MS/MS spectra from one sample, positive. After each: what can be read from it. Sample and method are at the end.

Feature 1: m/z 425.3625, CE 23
> 52.939 | 1
> 57.070 | 4 "C4H9+"
> 71.085 | 4 "C5H11+"
> 81.070 | 10 "C6H9+"
> 83.086 | 1 "C6H11+"
> 85.101 | 3 "C6H13+"
> 95.086 | 4 "C7H11+"
> 99.080 | 3 "C6H11O+"
> 109.101 | 1 "C8H13+"
> 127.112 | 5 "C8H15O+"
> 155.143 | 9 "C10H19O+"
> 183.174 | 3 "C12H23O+"
> 228.962 | 2
> 425.362 | 100 "precursor"
Identity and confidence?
The ion is C26H49O4+. Possibly formed in the source. RT 12.9 min.

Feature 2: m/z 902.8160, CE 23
> 265.253 | 3
> 579.534 | 2
> 601.518 | 13 "C39H69O4+"
> 602.523 | 4
> 603.534 | 100 "C39H71O4+"
> 604.537 | 5
> 605.548 | 11
Which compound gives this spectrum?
[M+NH4]+ of TG 54:3, C57H104O6 (rule-based lipid annotation). RT 12.7 min.

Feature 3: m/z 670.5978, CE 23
> 70.898 | 33
> 99.068 | 33
> 102.128 | 61
> 228.970 | 57
> 369.299 | 36 "C22H41O4+"
> 397.331 | 44 "C24H45O4+"
> 402.131 | 32
> 425.361 | 52 "C26H49O4+"
> 452.287 | 35
> 453.396 | 57
> 481.426 | 100 "C30H57O4+ (C10H23NO2 lost)"
> 509.458 | 98 "C32H61O4+ (C8H19NO2 lost)"
> 550.739 | 33
> 617.768 | 39
Identity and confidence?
The ion is C40H80NO6+. RT 13.2 min.

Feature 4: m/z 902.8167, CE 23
> 265.252 | 2
> 601.517 | 10
> 602.520 | 5
> 603.534 | 100 "C39H71O4+"
> 604.537 | 6
> 605.548 | 10
Annotation?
Lipid: TG 54:3 (C57H104O6, [M+NH4]+). RT 13.1 min.

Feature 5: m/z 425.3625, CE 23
> 57.070 | 5 "C4H9+"
> 71.086 | 3 "C5H11+"
> 81.070 | 9 "C6H9+"
> 83.085 | 1 "C6H11+"
> 85.101 | 1 "C6H13+"
> 95.086 | 3 "C7H11+"
> 99.081 | 2 "C6H11O+"
> 109.101 | 2 "C8H13+"
> 127.112 | 5 "C8H15O+"
> 137.133 | 1 "C10H17+"
> 155.143 | 10 "C10H19O+"
> 183.174 | 3 "C12H23O+"
> 228.970 | 1
> 425.362 | 100 "precursor"
Which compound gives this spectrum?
The ion is C26H49O4+. Possibly formed in the source. RT 12.7 min.

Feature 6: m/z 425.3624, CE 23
> 57.070 | 4 "C4H9+"
> 67.054 | 1 "C5H7+"
> 71.086 | 3 "C5H11+"
> 81.070 | 9 "C6H9+"
> 85.101 | 2 "C6H13+"
> 95.086 | 3 "C7H11+"
> 99.080 | 2 "C6H11O+"
> 109.101 | 1 "C8H13+"
> 127.112 | 5 "C8H15O+"
> 137.133 | 2 "C10H17+"
> 155.143 | 8 "C10H19O+"
> 183.174 | 4 "C12H23O+"
> 228.963 | 1
> 425.362 | 100 "precursor"
Annotation?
The ion is C26H49O4+. RT 12.5 min.

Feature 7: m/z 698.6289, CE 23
> 102.128 | 78
> 155.077 | 38
> 228.964 | 80
> 295.104 | 68
> 312.919 | 35
> 366.669 | 35
> 384.395 | 35
> 397.331 | 42 "C24H45O4+"
> 419.238 | 35
> 481.424 | 54 "C30H57O4+"
> 509.457 | 100 "C32H61O4+ (C10H23NO2 lost)"
> 537.489 | 56 "C34H65O4+ (C8H19NO2 lost)"
Identity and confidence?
The ion is C42H84NO6+. Likely class: Glycerolipids. RT 12.9 min.

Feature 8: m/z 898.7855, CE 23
> 202.089 | 3
> 228.965 | 4
> 263.238 | 4
> 265.253 | 2
> 339.289 | 3
> 371.824 | 2
> 599.503 | 76 "C39H67O4+"
> 600.506 | 13
> 601.518 | 100 "C39H69O4+"
> 602.520 | 4
> 603.533 | 15 "C39H71O4+"
> 881.758 | 4
Annotation?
triacylglycerol; TG 54:5; C57H100O6; [M+NH4]+. RT 13.2 min.

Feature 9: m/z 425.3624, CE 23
> 57.070 | 4 "C4H9+"
> 71.085 | 3 "C5H11+"
> 81.070 | 7 "C6H9+"
> 83.086 | 1 "C6H11+"
> 85.101 | 2 "C6H13+"
> 95.085 | 4 "C7H11+"
> 99.080 | 3 "C6H11O+"
> 109.101 | 1 "C8H13+"
> 127.112 | 5 "C8H15O+"
> 137.132 | 1 "C10H17+"
> 155.143 | 9 "C10H19O+"
> 183.174 | 4 "C12H23O+"
> 228.965 | 2
> 425.362 | 100 "precursor"
Which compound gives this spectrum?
The ion is C26H49O4+. Possibly formed in the source. RT 13.1 min.

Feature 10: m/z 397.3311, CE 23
> 57.070 | 8 "C4H9+"
> 67.054 | 1 "C5H7+"
> 71.085 | 2 "C5H11+"
> 81.070 | 9 "C6H9+"
> 85.101 | 2 "C6H13+"
> 95.086 | 2 "C7H11+"
> 99.080 | 3 "C6H11O+"
> 109.101 | 2 "C8H13+"
> 127.112 | 12 "C8H15O+"
> 137.132 | 1 "C10H17+"
> 155.143 | 10 "C10H19O+"
> 225.185 | 1 "C14H25O2+ (C10H20O2 lost)"
> 228.968 | 1
> 397.331 | 100 "precursor"
Identity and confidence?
The ion is C24H45O4+. Possibly formed in the source. RT 12.7 min.

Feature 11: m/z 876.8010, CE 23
> 202.089 | 3
> 228.960 | 2
> 228.972 | 3
> 265.253 | 4
> 575.502 | 13 "C37H67O4+"
> 576.507 | 5
> 577.518 | 100 "C37H69O4+"
> 578.521 | 7
> 579.532 | 12
> 602.521 | 2
> 603.533 | 58 "C39H71O4+"
> 604.537 | 3
Best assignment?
[M+NH4]+ of TG 52:2, C55H102O6 (rule-based lipid annotation). RT 13.4 min.

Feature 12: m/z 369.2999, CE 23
> 57.070 | 13 "C4H9+"
> 67.054 | 1
> 71.085 | 1 "C5H11+"
> 81.070 | 7 "C6H9+"
> 99.080 | 4 "C6H11O+"
> 109.101 | 4 "C8H13+"
> 127.112 | 26 "C8H15O+"
> 135.117 | 1 "C10H15+"
> 147.117 | 1 "C11H15+"
> 155.143 | 1 "C10H19O+"
> 161.132 | 1 "C12H17+"
> 225.184 | 1
> 228.968 | 1
> 369.300 | 100 "precursor"
Identity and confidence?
The ion is C22H41O4+. RT 13.4 min.

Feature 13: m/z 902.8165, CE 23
> 265.253 | 2
> 601.518 | 13 "C39H69O4+"
> 602.521 | 4
> 603.534 | 100 "C39H71O4+"
> 604.538 | 6
> 605.547 | 10
Identity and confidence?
Level 3: TG 54:3 | C57H104O6 | [M+NH4]+. Only the total of carbons and double bonds is known. RT 12.8 min.

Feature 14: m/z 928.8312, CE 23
> 135.117 | 7 "C10H15+"
> 205.195 | 9 "C15H25+"
> 271.242 | 13 "C20H31+"
> 289.253 | 12 "C20H33O+"
> 339.289 | 10 "C21H39O3+"
> 341.305 | 15 "C21H41O3+"
> 577.518 | 46 "C37H69O4+"
> 579.535 | 32 "C37H71O4+"
> 605.550 | 100 "C39H73O4+"
> 627.534 | 80 "C41H71O4+"
> 629.549 | 78 "C41H73O4+"
> 631.565 | 11 "C41H75O4+"
> 655.565 | 62 "C43H75O4+"
> 657.581 | 11 "C43H77O4+"
What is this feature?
[M+NH4]+ of TG 56:4, C59H106O6 (rule-based lipid annotation). RT 12.6 min.

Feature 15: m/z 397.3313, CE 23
> 57.070 | 7 "C4H9+"
> 67.054 | 1 "C5H7+"
> 71.085 | 3 "C5H11+"
> 79.054 | 1 "C6H7+"
> 81.070 | 9 "C6H9+"
> 85.101 | 1 "C6H13+"
> 95.086 | 2 "C7H11+"
> 99.081 | 2 "C6H11O+"
> 109.101 | 1 "C8H13+"
> 127.112 | 12 "C8H15O+"
> 137.132 | 1 "C10H17+"
> 155.143 | 11 "C10H19O+"
> 228.964 | 1
> 397.331 | 100 "precursor"
Identity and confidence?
The ion is C24H45O4+. Possibly formed in the source. RT 13.2 min.

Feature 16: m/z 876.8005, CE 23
> 202.089 | 3
> 228.967 | 3
> 265.253 | 3
> 575.502 | 12 "C37H67O4+"
> 576.506 | 5
> 577.518 | 100 "C37H69O4+"
> 578.521 | 5
> 579.532 | 10
> 602.522 | 3
> 603.533 | 61 "C39H71O4+"
> 605.548 | 2
Annotation?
triacylglycerol; TG 52:2; C55H102O6; [M+NH4]+. Only the total of carbons and double bonds is known. RT 13.0 min.

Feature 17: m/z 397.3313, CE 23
> 57.070 | 7 "C4H9+"
> 67.054 | 1 "C5H7+"
> 71.086 | 3 "C5H11+"
> 81.070 | 9 "C6H9+"
> 85.101 | 2 "C6H13+"
> 95.085 | 3 "C7H11+"
> 99.080 | 2 "C6H11O+"
> 109.101 | 1 "C8H13+"
> 127.112 | 13 "C8H15O+"
> 137.132 | 1 "C10H17+"
> 155.143 | 10 "C10H19O+"
> 225.185 | 1 "C14H25O2+ (C10H20O2 lost)"
> 228.962 | 1
> 397.331 | 100 "precursor"
What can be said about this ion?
The ion is C24H45O4+. Possibly formed in the source. RT 12.9 min.

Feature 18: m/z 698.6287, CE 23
> 102.128 | 75
> 136.074 | 39
> 221.084 | 76
> 239.095 | 44
> 262.288 | 38
> 295.103 | 61
> 369.122 | 71
> 397.332 | 54 "C24H45O4+"
> 509.457 | 100 "C32H61O4+ (C10H23NO2 lost)"
> 537.487 | 84 "C34H65O4+ (C8H19NO2 lost)"
What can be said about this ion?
The ion is C42H84NO6+. Likely class: Glycerolipids. RT 12.8 min.

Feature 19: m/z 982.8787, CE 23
> 131.085 | 16 "C10H11+"
> 228.969 | 31
> 282.212 | 18
> 625.514 | 16
> 631.566 | 42 "C41H75O4+"
> 635.598 | 33 "C41H79O4+"
> 653.550 | 36 "C43H73O4+"
> 655.568 | 19
> 657.582 | 37 "C43H77O4+"
> 659.595 | 48 "C43H79O4+"
> 661.610 | 100
> 681.576 | 74
> 683.593 | 25
> 760.500 | 16
What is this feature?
Lipid: TG 60:5 (C63H112O6, [M+NH4]+). RT 13.2 min.

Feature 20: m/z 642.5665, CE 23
> 102.128 | 40
> 135.080 | 59 "C9H11O+"
> 170.153 | 35 "C10H20NO+"
> 191.106 | 76 "C12H15O2+"
> 214.892 | 34
> 227.145 | 32
> 228.962 | 45
> 325.180 | 47
> 391.305 | 40 "C21H43O6+"
> 419.274 | 36
> 425.363 | 59 "C26H49O4+"
> 453.394 | 100 "C28H53O4+ (C10H23NO2 lost)"
> 475.249 | 43
> 481.424 | 81 "C30H57O4+ (C8H19NO2 lost)"
Annotation?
The ion is C38H76NO6+. Likely class: Glycerolipids. RT 13.4 min.

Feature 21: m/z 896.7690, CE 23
> 228.963 | 3
> 245.226 | 2
> 263.237 | 3
> 288.006 | 2
> 337.275 | 3
> 597.485 | 12
> 599.502 | 100 "C39H67O4+"
> 601.520 | 11 "C39H69O4+"
> 879.741 | 4
Best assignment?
triacylglycerol; TG 54:6; C57H98O6; [M+NH4]+. RT 13.4 min.

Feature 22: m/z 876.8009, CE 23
> 102.128 | 2
> 202.089 | 3
> 575.504 | 13 "C37H67O4+"
> 576.506 | 5
> 577.518 | 100 "C37H69O4+"
> 578.523 | 7
> 579.530 | 10
> 602.519 | 3
> 603.533 | 63 "C39H71O4+"
Annotation?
triacylglycerol; TG 52:2; C55H102O6; [M+NH4]+. RT 13.2 min.

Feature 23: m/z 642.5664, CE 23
> 82.957 | 35
> 108.873 | 34
> 135.080 | 63 "C9H11O+"
> 191.107 | 85 "C12H15O2+"
> 228.966 | 60
> 328.841 | 31
> 333.769 | 31
> 390.310 | 29
> 397.331 | 57 "C24H45O4+"
> 425.361 | 59 "C26H49O4+"
> 453.394 | 87 "C28H53O4+ (C10H23NO2 lost)"
> 481.425 | 100 "C30H57O4+ (C8H19NO2 lost)"
Annotation?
Tentative composition C38H76NO6+. RT 12.9 min.

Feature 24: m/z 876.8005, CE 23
> 228.965 | 3
> 265.253 | 3
> 575.504 | 12 "C37H67O4+"
> 576.507 | 3
> 577.518 | 100 "C37H69O4+"
> 578.523 | 5
> 579.532 | 8
> 602.520 | 3
> 603.533 | 63 "C39H71O4+"
> 604.536 | 3
What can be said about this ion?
Level 3: TG 52:2 | C55H102O6 | [M+NH4]+. Sum composition; the individual chains are not resolved. RT 12.8 min.

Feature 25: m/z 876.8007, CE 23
> 265.253 | 3
> 575.503 | 13 "C37H67O4+"
> 576.506 | 4
> 577.518 | 100 "C37H69O4+"
> 578.523 | 7
> 579.534 | 10 "C37H71O4+"
> 603.534 | 59 "C39H71O4+"
> 604.537 | 2
> 605.550 | 3
What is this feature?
Lipid: TG 52:2 (C55H102O6, [M+NH4]+). Only the total of carbons and double bonds is known. RT 12.6 min.

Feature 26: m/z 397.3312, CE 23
> 57.070 | 8 "C4H9+"
> 67.054 | 1 "C5H7+"
> 71.086 | 2 "C5H11+"
> 81.070 | 9 "C6H9+"
> 85.101 | 2 "C6H13+"
> 95.086 | 2 "C7H11+"
> 99.080 | 2 "C6H11O+"
> 109.101 | 2 "C8H13+"
> 127.112 | 11 "C8H15O+"
> 137.132 | 1 "C10H17+"
> 155.143 | 10 "C10H19O+"
> 173.154 | 1 "C10H21O2+"
> 228.967 | 1
> 397.331 | 100 "precursor"
What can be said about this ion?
The ion is C24H45O4+. Possibly formed in the source. RT 13.1 min.

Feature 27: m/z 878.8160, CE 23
> 228.963 | 4
> 265.253 | 2
> 577.519 | 100 "C37H69O4+"
> 578.522 | 15
> 579.534 | 90 "C37H71O4+"
> 580.541 | 2
> 603.535 | 2
> 604.537 | 4
> 605.549 | 82 "C39H73O4+"
> 606.553 | 3
> 607.567 | 5 "C39H75O4+"
Identity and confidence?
Level 3: TG 52:1 | C55H104O6 | [M+NH4]+. RT 12.8 min.

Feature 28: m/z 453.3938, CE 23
> 57.070 | 4 "C4H9+"
> 71.086 | 3 "C5H11+"
> 81.070 | 4 "C6H9+"
> 83.086 | 2 "C6H11+"
> 85.101 | 2 "C6H13+"
> 89.060 | 2
> 95.086 | 5 "C7H11+"
> 99.081 | 1 "C6H11O+"
> 109.101 | 3 "C8H13+"
> 111.117 | 2 "C8H15+"
> 127.112 | 3 "C8H15O+"
> 155.143 | 5 "C10H19O+"
> 183.174 | 4 "C12H23O+"
> 453.393 | 100 "precursor"
Identity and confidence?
The ion is C28H53O4+. Possibly formed in the source. RT 13.0 min.

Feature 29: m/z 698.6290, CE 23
> 102.128 | 100
> 188.945 | 39
> 228.969 | 72
> 239.096 | 59
> 261.241 | 37
> 364.198 | 30
> 481.424 | 38 "C30H57O4+"
> 509.457 | 85 "C32H61O4+ (C10H23NO2 lost)"
> 537.487 | 91 "C34H65O4+ (C8H19NO2 lost)"
What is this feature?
The ion is C42H84NO6+. RT 13.3 min.

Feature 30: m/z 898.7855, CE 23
> 263.238 | 3
> 265.252 | 3
> 337.275 | 2
> 339.291 | 3
> 405.078 | 2
> 599.502 | 73 "C39H67O4+"
> 600.504 | 15
> 601.518 | 100 "C39H69O4+"
> 602.522 | 6
> 603.534 | 13 "C39H71O4+"
> 881.759 | 6 "C57H101O6+ (NH3 lost)"
What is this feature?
Ion C57H104NO6+, likely [M+NH4]+ of C57H100O6; structure open. RT 13.4 min.

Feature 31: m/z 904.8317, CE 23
> 265.253 | 2
> 575.502 | 3
> 577.519 | 5 "C37H69O4+"
> 579.534 | 6 "C37H71O4+"
> 603.534 | 68 "C39H71O4+"
> 604.537 | 12
> 605.549 | 100 "C39H73O4+"
> 606.551 | 4
> 607.564 | 8 "C39H75O4+"
> 631.563 | 8
> 633.582 | 9 "C41H77O4+"
> 661.612 | 3
Annotation?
Lipid: TG 54:2 (C57H106O6, [M+NH4]+). Sum composition; the individual chains are not resolved. RT 12.8 min.

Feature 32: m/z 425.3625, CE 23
> 57.070 | 4 "C4H9+"
> 67.054 | 1 "C5H7+"
> 71.086 | 3 "C5H11+"
> 81.070 | 8 "C6H9+"
> 85.101 | 2 "C6H13+"
> 95.086 | 3 "C7H11+"
> 99.080 | 2 "C6H11O+"
> 109.101 | 2 "C8H13+"
> 127.112 | 6 "C8H15O+"
> 137.132 | 1 "C10H17+"
> 155.143 | 10 "C10H19O+"
> 183.174 | 4 "C12H23O+"
> 202.078 | 3
> 425.363 | 100 "precursor"
Annotation?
The ion is C26H49O4+. Possibly formed in the source. RT 13.3 min.

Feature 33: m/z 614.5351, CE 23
> 133.086 | 23
> 218.152 | 25
> 228.964 | 41
> 357.071 | 33
> 397.332 | 36 "C24H45O4+"
> 425.362 | 100 "C26H49O4+ (C10H23NO2 lost)"
> 453.393 | 54 "C28H53O4+ (C8H19NO2 lost)"
> 474.131 | 22
Which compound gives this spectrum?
Tentative composition C36H72NO6+. RT 13.1 min.

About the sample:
Organism: Homo sapiens
Mass spectrometer: Thermo Orbitrap Exploris 240
Study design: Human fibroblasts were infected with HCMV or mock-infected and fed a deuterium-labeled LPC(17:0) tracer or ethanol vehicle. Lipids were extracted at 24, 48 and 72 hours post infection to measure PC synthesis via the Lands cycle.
Sample metadata: strain: HFF-hTERT fibroblasts; time: 24 hours post infection; treatment: HCMV infection (TB40/E-GFP); material: cultured fibroblast cells; sample source: Primary human fibroblast cells (HFF)
Study: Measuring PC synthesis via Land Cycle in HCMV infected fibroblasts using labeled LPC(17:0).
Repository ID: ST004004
